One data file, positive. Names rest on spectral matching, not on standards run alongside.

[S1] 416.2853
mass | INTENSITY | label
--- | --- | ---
79.054 | 4.9 | C6H7+
81.070 | 36.8 | C6H9+
83.086 | 7.2 | C6H11+
87.044 | 24.6 | C4H7O2+
89.060 | 96.3 | C4H9O2+
99.080 | 52.1 | C6H11O+
101.060 | 5.1 | C5H9O2+
107.070 | 5.3 | C4H11O3+
117.091 | 16.5 | C6H13O2+
133.086 | 100.0 | C6H13O3+
143.107 | 62.3 | C8H15O2+
151.097 | 11.6 | C6H15O4+
177.112 | 5.5 | C8H17O4+
187.133 | 19.3 | C10H19O3+
231.159 | 10.1 | 
249.170 | 10.7 | 
289.143 | 5.0 | 
293.196 | 9.3 | 
317.138 | 8.9 | 
335.112 | 5.9 | 
335.149 | 10.8 | 
337.222 | 5.4 | C16H33O7+ (loss of C2H9NO2)
345.133 | 7.3 | 
353.159 | 5.1 | 
363.144 | 12.5 | 
381.116 | 6.2 | 
381.155 | 13.2 | 
399.259 | 32.9 | C18H39O9+ (loss of NH3)
Annotation: Ion C18H42NO9+, likely [M+NH4]+ of C18H38O9; structure open. Likely class: Organooxygen compounds. tR 4.8 min.

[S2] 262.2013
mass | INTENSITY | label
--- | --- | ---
85.065 | 6.4 | C5H9O+
93.070 | 5.9 | C7H9+
95.086 | 5.2 | C7H11+
99.044 | 8.2 | C5H7O2+
99.080 | 10.5 | C6H11O+
107.086 | 5.9 | C8H11+
109.101 | 94.6 | C8H13+
121.101 | 9.9 | 
123.080 | 21.1 | C8H11O+
125.096 | 4.2 | C8H13O+
127.075 | 8.9 | C7H11O2+
127.112 | 72.7 | C8H15O+
133.101 | 9.3 | C10H13+
149.096 | 4.6 | C10H13O+
149.133 | 10.9 | C11H17+
151.112 | 37.3 | C10H15O+
167.143 | 7.2 | C11H19O+ (loss of C2H9NO3)
169.122 | 11.5 | C10H17O2+ (loss of C3H11NO2)
173.133 | 10.9 | C13H17+ (loss of H11NO4)
177.091 | 4.2 | 
181.122 | 6.1 | C11H17O2+ (loss of C2H11NO2)
191.107 | 4.3 | 
191.143 | 24.7 | C13H19O+ (loss of H9NO3)
209.118 | 4.4 | 
209.154 | 77.1 | C13H21O2+ (loss of 2 H2O + NH3)
217.097 | 8.8 | 
227.128 | 4.4 | 
227.164 | 100.0 | C13H23O3+ (loss of H2O + NH3)
Annotation: Ion C13H28NO4+, likely [M+NH4]+ of C13H24O4; structure open. tR 4.8 min.
Candidates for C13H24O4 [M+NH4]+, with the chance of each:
  11% CC(=O)CCC(O)C1(C)CCC(C(C)(C)O)O1
  89% something else

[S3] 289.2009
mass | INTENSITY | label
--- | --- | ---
81.070 | 7.6 | C6H9+
83.086 | 13.6 | C6H11+
93.070 | 12.9 | C7H9+
95.086 | 6.0 | C7H11+
107.086 | 50.0 | C8H11+
109.101 | 8.1 | C8H13+
111.080 | 4.1 | C7H11O+
121.101 | 11.2 | 
123.117 | 67.5 | C9H15+
125.096 | 21.3 | C8H13O+
133.101 | 10.5 | C10H13+
139.075 | 13.5 | C8H11O2+
149.133 | 12.6 | C11H17+
151.112 | 26.2 | C10H15O+
153.091 | 97.3 | C9H13O2+
163.148 | 11.1 | C12H19+
169.122 | 100.0 | C10H17O2+
171.102 | 10.1 | C9H15O3+
179.107 | 21.0 | 
189.164 | 5.5 | C14H21+
191.143 | 5.3 | C13H19O+ (loss of C2H10O4)
195.138 | 11.1 | C12H19O2+ (loss of C3H10O3)
197.117 | 5.7 | 
209.154 | 14.5 | C13H21O2+ (loss of C2H8O3)
215.127 | 13.0 | C11H19O4+ (loss of C4H10O)
235.169 | 5.8 | C15H23O2+ (loss of 3 H2O)
253.180 | 4.9 | C15H25O3+ (loss of 2 H2O)
289.197 | 5.3 | 
Annotation: Ion C15H29O5+, likely [M+H]+ of C15H28O5; structure open. tR 4.9 min.

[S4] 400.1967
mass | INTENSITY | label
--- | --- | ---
87.044 | 11.2 | C4H7O2+
89.060 | 14.8 | C4H9O2+
99.044 | 10.7 | C5H7O2+
103.039 | 59.4 | C4H7O3+
117.055 | 100.0 | C5H9O3+
127.075 | 20.6 | C7H11O2+
255.138 | 10.3 | C17H19O2+
259.133 | 10.8 | C16H19O3+
273.112 | 15.0 | C16H17O4+
273.149 | 12.5 | C17H21O3+
283.133 | 11.0 | C18H19O3+
287.128 | 11.1 | C17H19O4+
291.123 | 12.5 | C16H19O5+
301.108 | 12.8 | C17H17O5+ (loss of C2H13NO3)
301.144 | 26.6 | C18H21O4+ (loss of CH9NO4)
305.139 | 10.5 | C17H21O5+ (loss of C2H9NO3)
319.118 | 23.7 | C17H19O6+ (loss of C2H11NO2)
319.155 | 27.4 | C18H23O5+ (loss of CH7NO3)
329.139 | 18.9 | C19H21O5+ (loss of H9NO3)
337.128 | 22.3 | C17H21O7+ (loss of C2H9NO)
337.165 | 13.5 | C18H25O6+ (loss of CH5NO2)
347.112 | 19.9 | 
347.149 | 38.4 | C19H23O6+ (loss of 2 H2O + NH3)
347.186 | 10.4 | 
365.123 | 35.6 | 
365.161 | 42.6 | C19H25O7+ (loss of H2O + NH3)
383.133 | 18.0 | 
383.171 | 17.2 | C19H27O8+ (loss of NH3)
Annotation: Ion C19H30NO8+, likely [M+NH4]+ of C19H26O8; structure open. tR 4.9 min.

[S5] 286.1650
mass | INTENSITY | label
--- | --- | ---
86.060 | 1.8 | 
109.065 | 1.8 | 
119.086 | 1.7 | 
125.060 | 2.0 | 
137.060 | 9.7 | C8H9O2+
139.075 | 1.5 | 
147.080 | 4.3 | C10H11O+
149.023 | 1.5 | 
149.096 | 1.6 | 
152.071 | 10.8 | C8H10NO2+
176.106 | 1.8 | 
179.107 | 2.8 | 
187.112 | 1.9 | 
190.122 | 11.0 | C12H16NO+ (loss of C2H8O4)
191.107 | 1.5 | 
198.112 | 12.4 | C10H16NO3+ (loss of C4H8O2)
200.107 | 3.1 | 
205.122 | 3.4 | 
215.107 | 1.5 | 
216.123 | 6.3 | C10H18NO4+ (loss of C4H6O)
218.118 | 4.4 | C13H16NO2+ (loss of CH8O3)
233.117 | 12.0 | C14H17O3+ (loss of 2 H2O + NH3)
236.128 | 100.0 | C13H18NO3+ (loss of CH6O2)
251.128 | 5.6 | C14H19O4+ (loss of H2O + NH3)
254.139 | 69.4 | C13H20NO4+ (loss of CH4O)
268.154 | 2.7 | 
269.138 | 4.3 | C14H21O5+ (loss of NH3)
286.166 | 3.8 | C14H24NO5+ precursor
Annotation: Composition C14H24NO5+; not identified further. tR 4.9 min.

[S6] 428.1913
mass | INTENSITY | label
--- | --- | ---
89.060 | 16.5 | C4H9O2+
109.065 | 18.0 | C7H9O+
241.122 | 18.0 | 
255.138 | 19.0 | C17H19O2+
269.118 | 18.4 | C17H17O3+
273.113 | 16.9 | 
283.133 | 23.0 | C18H19O3+
285.149 | 18.5 | C18H21O3+
287.128 | 26.1 | C17H19O4+
301.144 | 36.2 | C18H21O4+
311.128 | 24.4 | C19H19O4+
315.123 | 22.0 | C18H19O5+
319.118 | 17.4 | C17H19O6+
319.155 | 17.2 | C18H23O5+
329.139 | 55.1 | C19H21O5+ (loss of CH9NO4)
333.134 | 27.4 | C18H21O6+ (loss of C2H9NO3)
347.112 | 30.1 | C18H19O7+ (loss of C2H11NO2)
347.150 | 61.3 | C19H23O6+ (loss of CH7NO3)
351.144 | 19.7 | C18H23O7+ (loss of C2H7NO2)
357.133 | 37.2 | C20H21O6+ (loss of H9NO3)
357.171 | 16.3 | 
365.122 | 20.4 | C18H21O8+ (loss of C2H9NO)
365.161 | 31.4 | C19H25O7+ (loss of CH5NO2)
375.144 | 78.8 | C20H23O7+ (loss of 2 H2O + NH3)
375.182 | 19.6 | 
393.115 | 28.3 | 
393.155 | 100.0 | C20H25O8+ (loss of H2O + NH3)
411.166 | 36.9 | C20H27O9+ (loss of NH3)
Annotation: Ion C20H30NO9+, likely [M+NH4]+ of C20H26O9; structure open. tR 4.9 min.

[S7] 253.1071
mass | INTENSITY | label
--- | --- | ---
91.054 | 5.4 | C7H7+
105.070 | 12.9 | C8H9+
107.086 | 13.3 | C8H11+
117.070 | 6.3 | C9H9+
119.086 | 8.4 | C9H11+
121.101 | 4.1 | 
129.070 | 6.3 | C10H9+
131.086 | 6.2 | C10H11+
133.065 | 12.3 | C9H9O+
133.101 | 5.1 | C10H13+
147.080 | 41.5 | C10H11O+
147.117 | 4.0 | 
153.091 | 10.2 | C9H13O2+
157.065 | 14.2 | C11H9O+ (loss of C2H8O4)
159.081 | 4.8 | C11H11O+ (loss of C2H6O4)
161.060 | 8.6 | C10H9O2+ (loss of C3H8O3)
175.075 | 100.0 | C11H11O2+ (loss of C2H6O3)
179.107 | 4.1 | C11H15O2+ (loss of C2H2O3)
185.060 | 7.0 | C12H9O2+ (loss of CH8O3)
189.091 | 4.8 | C12H13O2+ (loss of CH2O2 + H2O)
193.086 | 12.7 | C11H13O3+ (loss of C2H4O2)
203.070 | 40.3 | C12H11O3+ (loss of CH6O2)
207.102 | 12.9 | C12H15O3+ (loss of CH2O2)
217.122 | 4.4 | 
221.081 | 12.8 | C12H13O4+ (loss of CH4O)
235.096 | 6.7 | C13H15O4+ (loss of H2O)
235.133 | 5.9 | 
253.107 | 6.4 | C13H17O5+ precursor
Annotation: Ion C13H17O5+, likely [M+H]+ of C13H16O5; structure open. tR 4.9 min.
Candidates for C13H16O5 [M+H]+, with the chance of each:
  6% Fusopoltide B, COC1C2=C(C(=O)OC(C)C2O)C2CCC(=O)C21
  4% COC(=O)C1C(=O)CCCCC1C1C=CC(=O)O1
  90% something else

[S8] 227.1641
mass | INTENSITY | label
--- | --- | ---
81.070 | 3.7 | 
85.065 | 3.6 | 
93.070 | 7.0 | C7H9+
95.085 | 5.1 | C7H11+
99.044 | 6.7 | C5H7O2+
99.080 | 7.0 | C6H11O+
105.070 | 3.3 | 
107.085 | 8.3 | C8H11+
109.101 | 100.0 | C8H13+
111.080 | 2.9 | 
119.085 | 3.5 | 
121.101 | 7.7 | 
123.080 | 23.2 | C8H11O+
123.117 | 3.5 | 
125.096 | 10.0 | C8H13O+
127.075 | 2.9 | 
127.112 | 29.6 | C8H15O+
131.085 | 3.3 | 
133.101 | 10.1 | C10H13+ (loss of C3H10O3)
135.080 | 4.4 | 
149.132 | 11.3 | C11H17+ (loss of C2H6O3)
151.112 | 20.5 | C10H15O+ (loss of C3H8O2)
153.091 | 2.6 | 
167.143 | 6.8 | C11H19O+ (loss of C2H4O2)
169.122 | 3.3 | 
173.132 | 7.6 | C13H17+ (loss of 3 H2O)
191.143 | 7.9 | C13H19O+ (loss of 2 H2O)
209.153 | 14.4 | C13H21O2+ (loss of H2O)
Annotation: Ion C13H23O3+, likely [M+H]+ of C13H22O3; structure open. tR 4.9 min.
Candidates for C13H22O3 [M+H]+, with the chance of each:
  19% 6,6-dimethyl-2,5,10-undecanetrione, CC(=O)CCCC(C)(C)C(=O)CCC(C)=O
  81% something else

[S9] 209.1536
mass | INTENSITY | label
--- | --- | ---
81.070 | 11.4 | C6H9+
85.065 | 14.3 | C5H9O+
93.070 | 21.7 | C7H9+
95.086 | 14.2 | C7H11+
99.044 | 32.7 | C5H7O2+
99.080 | 13.5 | C6H11O+
105.070 | 14.4 | C8H9+
107.086 | 26.3 | C8H11+
109.065 | 12.2 | C7H9O+
109.101 | 45.3 | C8H13+
111.080 | 10.4 | C7H11O+ (loss of C6H10O)
119.086 | 14.1 | C9H11+ (loss of C4H10O2)
121.101 | 20.9 | 
123.080 | 100.0 | C8H11O+ (loss of C5H10O)
123.117 | 8.3 | C9H15+ (loss of C4H6O2)
127.112 | 9.8 | C8H15O+ (loss of C5H6O)
131.086 | 14.1 | C10H11+ (loss of C3H10O2)
133.101 | 39.4 | C10H13+ (loss of C3H8O2)
135.080 | 21.4 | C9H11O+ (loss of C4H10O)
145.101 | 7.4 | C11H13+ (loss of C2H8O2)
149.096 | 13.1 | C10H13O+ (loss of C3H8O)
149.133 | 22.9 | C11H17+ (loss of C2H4O2)
151.112 | 73.6 | C10H15O+ (loss of C3H6O)
153.091 | 12.3 | C9H13O2+ (loss of C4H8)
167.143 | 13.4 | C11H19O+ (loss of C2H2O)
173.133 | 21.0 | C13H17+ (loss of 2 H2O)
191.143 | 19.4 | C13H19O+ (loss of H2O)
209.153 | 35.2 | C13H21O2+ precursor
Annotation: Composition C13H21O2+; not identified further. tR 4.9 min.

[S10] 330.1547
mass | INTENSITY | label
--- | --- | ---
88.039 | 33.3 | 
107.086 | 20.8 | C8H11+
119.086 | 7.7 | C9H11+
125.096 | 11.4 | C8H13O+
130.050 | 28.5 | 
133.065 | 10.2 | C9H9O+
163.112 | 11.4 | C11H15O+
167.070 | 100.0 | C9H11O3+
191.107 | 13.2 | C12H15O2+
193.086 | 24.1 | C11H13O3+
203.107 | 8.9 | C13H15O2+
205.122 | 10.4 | C13H17O2+
207.102 | 8.2 | C12H15O3+
217.086 | 8.5 | C13H13O3+
231.102 | 9.3 | C14H15O3+ (loss of CH9NO4)
231.138 | 8.8 | 
233.118 | 21.2 | C14H17O3+ (loss of CH7NO4)
235.097 | 8.1 | C13H15O4+ (loss of C2H9NO3)
249.112 | 18.2 | C14H17O4+ (loss of CH7NO3)
251.128 | 24.3 | C14H19O4+ (loss of CH5NO3)
259.133 | 10.1 | 
267.123 | 17.6 | C14H19O5+ (loss of CH5NO2)
269.138 | 11.3 | C14H21O5+ (loss of CH3NO2)
277.108 | 15.1 | C15H17O5+ (loss of 2 H2O + NH3)
277.144 | 21.9 | 
295.118 | 29.3 | C15H19O6+ (loss of H2O + NH3)
295.154 | 20.6 | 
313.128 | 19.8 | C15H21O7+ (loss of NH3)
Annotation: Composition C15H24NO7+; not identified further. tR 5.0 min.

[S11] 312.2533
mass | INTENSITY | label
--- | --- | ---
103.075 | 14.6 | C5H11O2+
109.101 | 2.5 | 
112.112 | 2.4 | 
117.091 | 4.8 | C6H13O2+
123.081 | 2.7 | 
138.128 | 4.1 | C9H16N+
142.123 | 3.5 | 
161.117 | 3.4 | 
168.138 | 21.3 | C10H18NO+
186.149 | 100.0 | C10H20NO2+
187.111 | 2.5 | 
203.107 | 2.6 | 
231.102 | 3.3 | 
231.138 | 3.7 | 
249.112 | 4.6 | 
259.097 | 2.5 | 
259.133 | 4.8 | 
266.143 | 2.3 | 
276.232 | 51.4 | C18H30NO+ (loss of 2 H2O)
277.107 | 6.5 | 
277.143 | 7.8 | 
294.135 | 4.8 | 
294.172 | 2.4 | 
294.243 | 45.0 | C18H32NO2+ (loss of H2O)
295.117 | 7.6 | 
295.154 | 6.5 | 
295.211 | 5.1 | 
312.253 | 23.3 | C18H34NO3+ precursor
Annotation: Ion C18H34NO3+, likely [M+H]+ of C18H33NO3; structure open. tR 5.0 min.

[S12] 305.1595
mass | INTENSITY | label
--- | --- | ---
95.049 | 7.1 | C6H7O+
97.065 | 6.7 | C6H9O+
99.044 | 6.2 | C5H7O2+
101.060 | 8.5 | C5H9O2+
107.086 | 6.1 | C8H11+
111.044 | 26.6 | C6H7O2+
113.060 | 10.6 | C6H9O2+
115.039 | 34.2 | C5H7O3+
121.065 | 27.8 | C8H9O+
129.055 | 9.9 | C6H9O3+
131.086 | 8.4 | C10H11+
135.080 | 7.8 | C9H11O+
149.096 | 10.6 | C10H13O+
159.081 | 14.8 | C11H11O+
163.075 | 71.1 | C10H11O2+
177.091 | 60.9 | C11H13O2+
181.086 | 47.5 | 
187.075 | 15.0 | C12H11O2+
191.107 | 7.1 | C12H15O2+
193.086 | 8.0 | C11H13O3+
195.102 | 49.0 | C11H15O3+
205.086 | 52.2 | C12H13O3+
209.117 | 7.5 | C12H17O3+ (loss of C2H8O4)
219.102 | 8.6 | C13H15O3+ (loss of CH10O4)
223.097 | 56.4 | C12H15O4+ (loss of C2H10O3)
237.112 | 100.0 | C13H17O4+ (loss of CH8O3)
241.107 | 51.5 | C12H17O5+ (loss of C2H8O2)
255.123 | 26.7 | C13H19O5+ (loss of CH6O2)
Annotation: Ion C14H25O7+, likely [M+H]+ of C14H24O7; structure open. tR 5.0 min.

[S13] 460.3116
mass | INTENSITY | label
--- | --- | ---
79.055 | 2.1 | 
81.070 | 18.7 | C6H9+
83.086 | 3.7 | 
87.044 | 17.8 | C4H7O2+
89.060 | 100.0 | C4H9O2+
99.044 | 3.1 | 
99.080 | 42.2 | C6H11O+
101.060 | 2.2 | 
107.070 | 3.8 | 
131.070 | 4.0 | 
133.086 | 72.9 | C6H13O3+
143.107 | 27.0 | C8H15O2+
151.097 | 5.8 | C6H15O4+
177.112 | 16.6 | C8H17O4+
187.133 | 10.8 | C10H19O3+
195.123 | 11.5 | C8H19O5+
231.159 | 6.3 | C12H23O4+
239.149 | 2.3 | 
249.170 | 6.8 | C12H25O5+
293.196 | 2.3 | 
337.222 | 2.9 | 
361.127 | 2.1 | 
379.138 | 2.6 | 
389.160 | 2.2 | 
407.177 | 2.4 | 
425.133 | 2.4 | 
425.272 | 2.7 | 
443.285 | 31.8 | C20H43O10+ (loss of NH3)
Annotation: Ion C20H46NO10+, likely [M+NH4]+ of C20H42O10; structure open. Likely class: Organooxygen compounds. tR 5.0 min.

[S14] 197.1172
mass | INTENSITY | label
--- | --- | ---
79.054 | 2.0 | C6H7+
81.070 | 2.5 | C6H9+
91.054 | 5.5 | C7H7+
93.070 | 13.6 | C7H9+
95.049 | 4.2 | C6H7O+
95.085 | 11.0 | C7H11+
97.065 | 1.0 | 
99.044 | 1.3 | C5H7O2+ (loss of C6H10O)
105.070 | 8.6 | C8H9+ (loss of C3H8O3)
107.085 | 41.7 | C8H11+ (loss of C3H6O3)
109.065 | 3.3 | C7H9O+ (loss of C4H8O2)
109.101 | 7.3 | C8H13+ (loss of C3H4O3)
113.060 | 1.4 | C6H9O2+ (loss of C5H8O)
119.085 | 7.6 | C9H11+ (loss of C2H6O3)
121.065 | 5.5 | C8H9O+ (loss of C3H8O2)
123.044 | 2.1 | C7H7O2+ (loss of C4H10O)
123.080 | 1.8 | C8H11O+ (loss of C3H6O2)
123.117 | 2.1 | C9H15+ (loss of C2H2O3)
133.101 | 40.8 | C10H13+ (loss of CH2O2 + H2O)
135.082 | 1.1 | 
135.117 | 58.9 | C10H15+ (loss of CH2O3)
137.060 | 4.1 | C8H9O2+ (loss of C3H8O)
137.096 | 9.1 | C9H13O+ (loss of C2H4O2)
151.112 | 6.9 | C10H15O+ (loss of CH2O2)
161.096 | 32.7 | C11H13O+ (loss of 2 H2O)
169.122 | 1.1 | C10H17O2+ (loss of CO)
179.106 | 100.0 | C11H15O2+ (loss of H2O)
197.117 | 84.9 | C11H17O3+ precursor
Annotation: Putatively Loliolide (C11H16O3, [M+H]+): CC1(C)CC(O)CC2(C)OC(=O)C=C12. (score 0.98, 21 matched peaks). tR 5.0 min.

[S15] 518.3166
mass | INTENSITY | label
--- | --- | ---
87.044 | 100.0 | C4H7O2+
89.060 | 18.3 | C4H9O2+
103.039 | 1.3 | 
117.055 | 2.0 | 
131.070 | 3.6 | 
133.086 | 13.4 | C6H13O3+
177.112 | 2.6 | 
219.123 | 2.1 | 
501.290 | 1.4 | 
Annotation: Ion C22H48NO12+, likely [M+NH4]+ of C22H44O12; structure open. Likely class: Carboxylic acids and derivatives. tR 5.0 min.
Candidates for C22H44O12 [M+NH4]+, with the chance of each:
  21% CC(=O)OCCOCCOCCOCCOCCOCCOCCOCCOCCOCCO (in silico)
  3% COC(=O)CCOCCOCCOCCOCCOCCOCCOCCOCCOCCO
  76% something else

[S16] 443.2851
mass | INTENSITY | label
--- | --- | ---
79.054 | 5.2 | C6H7+
81.070 | 21.0 | C6H9+
83.049 | 4.7 | C5H7O+
87.044 | 18.3 | C4H7O2+
89.060 | 100.0 | C4H9O2+
93.070 | 5.4 | C7H9+
95.049 | 5.7 | C6H7O+
95.086 | 5.5 | C7H11+
99.044 | 5.6 | C5H7O2+
99.080 | 39.6 | C6H11O+
107.086 | 7.3 | C8H11+
109.065 | 7.4 | C7H9O+
123.081 | 5.4 | C8H11O+
133.086 | 62.5 | C6H13O3+
143.107 | 17.1 | C8H15O2+
145.101 | 4.8 | C11H13+
147.080 | 4.9 | C10H11O+
151.097 | 5.7 | C6H15O4+
173.096 | 5.8 | C12H13O+
177.112 | 12.2 | C8H17O4+
187.133 | 8.6 | C10H19O3+
195.122 | 8.6 | C8H19O5+
362.169 | 5.6 | 
372.154 | 4.6 | 
390.163 | 9.8 | 
408.135 | 7.8 | 
408.182 | 8.8 | 
443.283 | 5.3 | C20H43O10+ precursor
Annotation: Ion C20H43O10+, likely [M+H]+ of C20H42O10; structure open. Likely class: Organooxygen compounds. tR 5.0 min.
Candidates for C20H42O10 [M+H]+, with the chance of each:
  8% CCC(CO)(COCCOCCOCCO)COCCOCCOCCOCCO (in silico)
  7% CCC(COCCOCCO)(COCCOCCO)COCCOCCOCCO
  4% CCC(O)COCCOCCOCCOCCOCCOCCOCCOCCO
  3% OCCOCCOCCOCCOCCCCC(O)COCCOCCOCCO (in silico)
  78% something else

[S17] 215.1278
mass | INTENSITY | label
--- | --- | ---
83.086 | 4.2 | C6H11+
93.070 | 3.3 | 
95.086 | 13.0 | C7H11+
97.065 | 17.2 | C6H9O+
107.086 | 1.3 | 
109.101 | 2.6 | 
111.080 | 16.8 | C7H11O+
113.096 | 30.8 | C7H13O+
119.085 | 2.0 | 
121.065 | 2.2 | 
129.091 | 1.0 | 
133.101 | 3.9 | 
137.096 | 6.6 | C9H13O+ (loss of C2H6O3)
139.075 | 12.8 | C8H11O2+ (loss of C3H8O2)
143.086 | 1.1 | 
155.107 | 100.0 | C9H15O2+ (loss of C2H4O2)
157.086 | 8.1 | C8H13O3+ (loss of C3H6O)
161.096 | 7.1 | C11H13O+ (loss of 3 H2O)
165.110 | 1.4 | 
179.107 | 2.5 | 
180.110 | 1.0 | 
183.121 | 2.4 | 
197.117 | 1.2 | 
198.121 | 3.7 | 
Annotation: Composition C11H19O4+; not identified further. Likely class: Keto acids and derivatives. tR 5.0 min.

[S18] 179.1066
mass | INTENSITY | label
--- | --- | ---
79.054 | 4.0 | C6H7+
81.070 | 5.0 | C6H9+ (loss of C5H6O2)
91.054 | 10.4 | C7H7+ (loss of C4H8O2)
93.070 | 12.2 | C7H9+ (loss of C4H6O2)
95.049 | 6.8 | C6H7O+ (loss of C5H8O)
95.086 | 4.7 | C7H11+ (loss of C4H4O2)
105.070 | 18.0 | C8H9+ (loss of C3H6O2)
107.086 | 25.7 | C8H11+ (loss of C3H4O2)
109.065 | 6.0 | C7H9O+ (loss of C4H6O)
109.101 | 5.3 | C8H13+ (loss of C3H2O2)
119.086 | 16.2 | C9H11+ (loss of C2H4O2)
121.065 | 9.9 | C8H9O+ (loss of C3H6O)
121.101 | 3.9 | 
123.044 | 2.6 | C7H7O2+ (loss of C4H8)
123.081 | 4.5 | C8H11O+ (loss of C3H4O)
123.117 | 3.0 | C9H15+ (loss of C2O2)
133.065 | 8.7 | C9H9O+ (loss of C2H6O)
133.101 | 53.6 | C10H13+ (loss of CH2O2)
135.081 | 3.2 | C9H11O+ (loss of C2H4O)
135.117 | 4.0 | C10H15+ (loss of CO2)
137.060 | 5.6 | C8H9O2+ (loss of C3H6)
137.096 | 11.5 | C9H13O+ (loss of C2H2O)
143.086 | 3.9 | C11H11+ (loss of 2 H2O)
151.076 | 4.2 | C9H11O2+ (loss of C2H4)
151.112 | 8.3 | C10H15O+ (loss of CO)
161.060 | 4.1 | 
161.096 | 30.9 | C11H13O+ (loss of H2O)
179.107 | 100.0 | C11H15O2+ precursor
Annotation: Composition C11H15O2+; not identified further. May be an in-source fragment of S14. tR 5.0 min.

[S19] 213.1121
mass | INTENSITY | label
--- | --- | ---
81.070 | 12.5 | C6H9+
83.049 | 33.9 | C5H7O+
85.029 | 8.1 | C4H5O2+
91.054 | 10.9 | C7H7+
93.070 | 27.8 | C7H9+
95.086 | 13.9 | C7H11+
107.086 | 30.4 | C8H11+
109.065 | 8.9 | C7H9O+
109.101 | 28.2 | C8H13+
111.044 | 20.6 | C6H7O2+
111.080 | 15.1 | C7H11O+
121.065 | 8.6 | C8H9O+ (loss of C3H8O3)
121.101 | 70.9 | 
123.117 | 30.4 | C9H15+ (loss of C2H2O4)
125.096 | 19.0 | C8H13O+ (loss of C3H4O3)
131.086 | 18.4 | C10H11+ (loss of CH6O4)
135.080 | 48.2 | C9H11O+ (loss of C2H6O3)
139.076 | 18.2 | C8H11O2+ (loss of C3H6O2)
139.112 | 16.8 | C9H15O+ (loss of C2H2O3)
149.096 | 100.0 | C10H13O+ (loss of CH2O2 + H2O)
151.112 | 21.1 | C10H15O+ (loss of CH2O3)
153.091 | 25.1 | C9H13O2+ (loss of C2H4O2)
167.107 | 64.7 | C10H15O2+ (loss of CH2O2)
177.091 | 54.6 | C11H13O2+ (loss of 2 H2O)
181.086 | 13.0 | C10H13O3+ (loss of CH4O)
195.102 | 35.2 | C11H15O3+ (loss of H2O)
195.138 | 10.8 | 
213.111 | 33.3 | C11H17O4+ precursor
Annotation: Composition C11H17O4+; not identified further. tR 5.0 min.

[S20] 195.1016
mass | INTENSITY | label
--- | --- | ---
79.054 | 15.2 | C6H7+
81.070 | 15.7 | C6H9+
83.049 | 51.6 | C5H7O+
91.054 | 13.3 | C7H7+
93.070 | 51.7 | C7H9+
95.086 | 24.8 | C7H11+
105.070 | 17.0 | C8H9+ (loss of C3H6O3)
107.086 | 57.7 | C8H11+ (loss of C3H4O3)
109.065 | 12.6 | C7H9O+ (loss of C4H6O2)
109.101 | 14.3 | C8H13+ (loss of C3H2O3)
111.044 | 17.2 | C6H7O2+ (loss of C5H8O)
119.086 | 27.1 | C9H11+ (loss of C2H4O3)
121.065 | 17.7 | C8H9O+ (loss of C3H6O2)
121.101 | 55.3 | 
131.086 | 34.1 | C10H11+ (loss of CH2O2 + H2O)
133.101 | 13.5 | C10H13+ (loss of CH2O3)
135.081 | 49.6 | C9H11O+ (loss of C2H4O2)
135.117 | 26.3 | 
137.096 | 21.5 | C9H13O+ (loss of C2H2O2)
138.066 | 18.8 | 
149.096 | 100.0 | C10H13O+ (loss of CH2O2)
151.112 | 29.5 | C10H15O+ (loss of CO2)
153.091 | 24.4 | C9H13O2+ (loss of C2H2O)
159.117 | 17.9 | 
167.107 | 22.7 | C10H15O2+ (loss of CO)
177.091 | 41.3 | C11H13O2+ (loss of H2O)
177.127 | 18.9 | 
195.101 | 40.0 | C11H15O3+ precursor
Annotation: Composition C11H15O3+; not identified further. Possibly an in-source product of S19. tR 5.0 min.

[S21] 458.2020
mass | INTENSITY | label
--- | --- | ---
87.044 | 41.4 | C4H7O2+
89.060 | 95.7 | C4H9O2+
95.049 | 30.8 | C6H7O+
97.028 | 30.8 | C5H5O2+
99.044 | 72.5 | C5H7O2+
103.039 | 37.3 | C4H7O3+
109.065 | 36.3 | C7H9O+
123.080 | 25.8 | C8H11O+
133.086 | 69.7 | C6H13O3+
135.081 | 27.5 | C9H11O+
177.091 | 25.1 | C11H13O2+
257.118 | 25.3 | 
271.133 | 26.3 | 
299.128 | 30.8 | C18H19O4+
313.144 | 40.0 | C19H21O4+
317.139 | 32.9 | C18H21O5+
331.155 | 38.7 | C19H23O5+
341.139 | 36.2 | C20H21O5+
345.134 | 29.7 | C19H21O6+
359.149 | 63.5 | C20H23O6+ (loss of CH9NO4)
363.145 | 29.8 | C19H23O7+ (loss of C2H9NO3)
377.122 | 32.2 | 
377.160 | 79.4 | C20H25O7+ (loss of CH7NO3)
387.144 | 56.9 | C21H23O7+ (loss of H9NO3)
395.176 | 31.9 | 
405.155 | 100.0 | C21H25O8+ (loss of 2 H2O + NH3)
423.169 | 98.5 | 
441.183 | 24.4 | 
Annotation: Ion C21H32NO10+, likely [M+NH4]+ of C21H28O10; structure open. tR 5.0 min.

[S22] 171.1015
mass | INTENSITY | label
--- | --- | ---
79.054 | 2.5 | 
81.070 | 3.1 | 
83.049 | 3.4 | 
83.086 | 100.0 | C6H11+ (loss of C3H4O3)
85.065 | 1.0 | 
93.070 | 5.7 | C7H9+ (loss of C2H6O3)
95.049 | 1.3 | 
95.086 | 3.2 | 
97.065 | 3.7 | 
97.101 | 1.1 | 
100.112 | 3.0 | 
107.086 | 36.8 | C8H11+ (loss of CH2O2 + H2O)
109.065 | 1.0 | 
109.101 | 3.4 | 
111.080 | 4.7 | C7H11O+ (loss of C2H4O2)
123.117 | 1.0 | 
125.096 | 26.4 | C8H13O+ (loss of CH2O2)
135.117 | 4.3 | 
139.076 | 1.6 | 
139.095 | 3.3 | 
142.147 | 1.1 | 
153.091 | 2.3 | 
153.127 | 1.4 | 
171.102 | 1.8 | C9H15O3+ precursor
Annotation: Composition C9H15O3+; not identified further. tR 5.1 min.

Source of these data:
Source given for the study: environmental samples
MS platform: Q Exactive
Study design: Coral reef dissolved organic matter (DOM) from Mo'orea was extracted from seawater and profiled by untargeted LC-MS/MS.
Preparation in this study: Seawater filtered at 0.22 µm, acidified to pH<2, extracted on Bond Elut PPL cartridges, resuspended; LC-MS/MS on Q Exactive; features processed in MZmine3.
Setting: coral reef, Mo'orea
Material: seawater DOM (PPL extract)
Method: Q Exactive LC-MS/MS, PPL extract
Project: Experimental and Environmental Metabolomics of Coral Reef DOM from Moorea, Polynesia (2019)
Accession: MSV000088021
